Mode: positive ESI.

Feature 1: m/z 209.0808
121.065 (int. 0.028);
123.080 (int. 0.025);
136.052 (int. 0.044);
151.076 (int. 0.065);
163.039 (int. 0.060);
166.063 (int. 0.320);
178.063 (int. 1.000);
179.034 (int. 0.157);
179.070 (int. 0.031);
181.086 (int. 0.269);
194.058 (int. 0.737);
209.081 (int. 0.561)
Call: The ion is C11H13O4+. Retention 123 s.
Fragment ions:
- m/z 151.076 C9H11O2+ (C2H2O2 lost)
- m/z 163.039 C9H7O3+ (C2H6O lost)
- m/z 166.063 C9H10O3+•
- m/z 178.063 C10H10O3+•
- m/z 179.034 C9H7O4+ (C2H6 lost)
- m/z 181.086 C10H13O3+ (CO lost)
- m/z 194.058 C10H10O4+•
- m/z 209.081 C11H13O4+ precursor

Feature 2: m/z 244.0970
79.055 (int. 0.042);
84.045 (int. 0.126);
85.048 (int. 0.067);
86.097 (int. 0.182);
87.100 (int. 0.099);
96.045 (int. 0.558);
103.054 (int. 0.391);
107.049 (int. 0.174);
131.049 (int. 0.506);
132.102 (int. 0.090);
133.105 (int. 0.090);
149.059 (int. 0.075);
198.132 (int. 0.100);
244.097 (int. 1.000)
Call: Ion C14H14NO3+, likely [M]+ of C14H14NO3; structure open. Retention 124 s.
Fragment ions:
- m/z 79.055 C6H7+ (C8H7NO3 lost)
- m/z 84.045 C4H6NO+ (C10H8O2 lost)
- m/z 96.045 C5H6NO+ (C9H8O2 lost)
- m/z 103.054 C8H7+ (C6H7NO3 lost)
- m/z 107.049 C7H7O+ (C7H7NO2 lost)
- m/z 131.049 C9H7O+ (C5H7NO2 lost)
- m/z 149.059 C9H9O2+ (C5H5NO lost)
- m/z 244.097 C14H14NO3+ precursor
Ranked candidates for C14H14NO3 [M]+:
- 2-(3-hydroxypyridin-1-ium-1-yl)-3-phenylpropanoate, O=C(O)C(Cc1ccccc1)[n+]1cccc(O)c1: 46%
- something else: 54%

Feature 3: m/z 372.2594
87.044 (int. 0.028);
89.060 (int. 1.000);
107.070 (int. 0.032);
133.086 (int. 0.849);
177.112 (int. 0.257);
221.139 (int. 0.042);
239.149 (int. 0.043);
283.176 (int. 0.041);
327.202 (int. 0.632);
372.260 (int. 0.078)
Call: Ion C16H38NO8+, likely [M+NH4]+ of C16H34O8; structure open. Retention 124 s.
Fragment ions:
- m/z 89.060 C4H9O2+
- m/z 133.086 C6H13O3+
- m/z 177.112 C8H17O4+ (C8H21NO4 lost)
- m/z 239.149 C10H23O6+ (C6H15NO2 lost)
- m/z 283.176 C12H27O7+ (C4H11NO lost)
- m/z 327.202 C14H31O8+ (C2H7N lost)
- m/z 372.260 C16H38NO8+ precursor
Ranked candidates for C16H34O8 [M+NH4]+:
- CCOCCOCCOCCOCCOCCOCCOCCO: 20%
- something else: 80%

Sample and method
Organism or sample type: Homo sapiens
Acquired on: Q Exactive
Preparation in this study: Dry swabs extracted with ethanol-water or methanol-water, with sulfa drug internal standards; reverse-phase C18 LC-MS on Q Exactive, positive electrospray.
Time: day 4
Clinical group: Staphylococcus aureus device infection
Material: skin swab
Method: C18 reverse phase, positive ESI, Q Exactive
Extract: ethanol-water (1:1)
Treatment: bacteriophage therapy with antibiotics
Project: Bacteriophage
